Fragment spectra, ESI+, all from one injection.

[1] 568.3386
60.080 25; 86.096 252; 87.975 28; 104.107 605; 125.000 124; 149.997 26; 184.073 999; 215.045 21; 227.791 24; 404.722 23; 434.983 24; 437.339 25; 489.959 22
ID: [M+H]+ of LPC 22:6, C30H50NO7P (rule-based lipid annotation). Retention time: 17.9 min.
Peak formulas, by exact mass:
- 86.096 C5H12N+
- 104.107 C5H14NO+
- 125.000 C2H6O4P+
- 184.073 C5H15NO4P+

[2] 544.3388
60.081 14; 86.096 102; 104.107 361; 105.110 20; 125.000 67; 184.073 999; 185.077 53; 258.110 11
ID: Lipid: LPC 20:4 (C28H50NO7P, [M+H]+). Retention time: 17.9 min.
Peak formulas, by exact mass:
- 86.096 C5H12N+
- 104.107 C5H14NO+
- 125.000 C2H6O4P+
- 184.073 C5H15NO4P+

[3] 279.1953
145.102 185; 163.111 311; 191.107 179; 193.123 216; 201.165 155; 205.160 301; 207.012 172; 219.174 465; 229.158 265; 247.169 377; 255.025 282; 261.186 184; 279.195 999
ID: Ion formula C17H27O3+; adduct and structure open. Retention time: 18.0 min.
Peak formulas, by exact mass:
- 145.102 C11H13+
- 163.111 C11H15O+
- 191.107 C12H15O2+ (C5H12O lost)
- 193.123 C12H17O2+ (C5H10O lost)
- 201.165 C15H21+ (C2H6O3 lost)
- 219.174 C15H23O+ (C2H4O2 lost)
- 229.158 C16H21O+ (CH6O2 lost)
- 247.169 C16H23O2+ (CH4O lost)
- 261.186 C17H25O2+ (H2O lost)
- 279.195 precursor

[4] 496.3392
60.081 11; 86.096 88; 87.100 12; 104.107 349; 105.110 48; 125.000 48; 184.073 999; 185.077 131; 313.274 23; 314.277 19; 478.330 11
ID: Level 3: LPC 16:0 | C24H50NO7P | [M+H]+. Branching and the place of the chain on the backbone are not determined. Retention time: 18.2 min.
Peak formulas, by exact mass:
- 86.096 C5H12N+
- 104.107 C5H14NO+
- 125.000 C2H6O4P+
- 184.073 C5H15NO4P+

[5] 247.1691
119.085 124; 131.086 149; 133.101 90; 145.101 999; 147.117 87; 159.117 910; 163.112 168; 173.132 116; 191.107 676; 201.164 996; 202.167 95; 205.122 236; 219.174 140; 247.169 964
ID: Ion formula C16H23O2+; adduct and structure open. Retention time: 18.5 min.
Peak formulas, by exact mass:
- 119.085 C9H11+
- 131.086 C10H11+
- 133.101 C10H13+
- 145.101 C11H13+
- 147.117 C11H15+
- 159.117 C12H15+ (C4H8O2 lost)
- 163.112 C11H15O+ (C5H8O lost)
- 173.132 C13H17+ (C3H6O2 lost)
- 191.107 C12H15O2+ (C4H8 lost)
- 201.164 C15H21+ (CH2O2 lost)
- 205.122 C13H17O2+ (C3H6 lost)
- 219.174 C15H23O+ (CO lost)
- 247.169 precursor

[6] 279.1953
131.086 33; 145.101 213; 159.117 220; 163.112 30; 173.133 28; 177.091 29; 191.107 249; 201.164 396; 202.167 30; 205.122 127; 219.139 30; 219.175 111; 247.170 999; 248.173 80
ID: Ion formula C17H27O3+; adduct and structure open. Retention time: 18.5 min.
Peak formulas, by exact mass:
- 145.101 C11H13+
- 159.117 C12H15+
- 191.107 C12H15O2+ (C5H12O lost)
- 201.164 C15H21+ (C2H6O3 lost)
- 205.122 C13H17O2+ (C4H10O lost)
- 219.175 C15H23O+ (C2H4O2 lost)
- 247.170 C16H23O2+ (CH4O lost)

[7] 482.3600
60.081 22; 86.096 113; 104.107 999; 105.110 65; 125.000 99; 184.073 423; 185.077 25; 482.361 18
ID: C24H52NO6P, seen as [M+H]+: LPC O-16:0. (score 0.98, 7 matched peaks). Retention time: 18.5 min.
Peak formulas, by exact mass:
- 60.081 C3H10N+
- 86.096 C5H12N+
- 104.107 C5H14NO+
- 125.000 C2H6O4P+
- 184.073 C5H15NO4P+
- 482.361 precursor

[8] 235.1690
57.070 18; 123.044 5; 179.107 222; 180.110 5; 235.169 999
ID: Best structure, with high confidence: 3,5-Ditert-butyl-4-hydroxybenzaldehyde, CC(C)(C)c1cc(C=O)cc(C(C)(C)C)c1O (C15H22O2, [M+H]+). Retention time: 18.5 min.
Peak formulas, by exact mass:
- 57.070 C4H9+ (piece *C(C)(C)C)
- 179.107 C11H15O2+ (piece *c1cc(C=O)cc(C(C)(C)C)c1O)
- 235.169 precursor
Structure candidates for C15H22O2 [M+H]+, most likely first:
- 3,5-Ditert-butyl-4-hydroxybenzaldehyde, CC(C)(C)c1cc(C=O)cc(C(C)(C)C)c1O: 0.91
- 3,5-Di-tert-butylsalicylaldehyde, CC(C)(C)c1cc(C=O)c(O)c(C(C)(C)C)c1: 0.05
- other: 0.04

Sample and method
Source given for the study: environmental samples
Acquired on: Q Exactive
Preparation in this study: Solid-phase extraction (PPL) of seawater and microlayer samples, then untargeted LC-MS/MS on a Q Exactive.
Setting: seaspray mesocosm
Extract: solid-phase extraction (PPL)
Material: total organic matter
Dataset: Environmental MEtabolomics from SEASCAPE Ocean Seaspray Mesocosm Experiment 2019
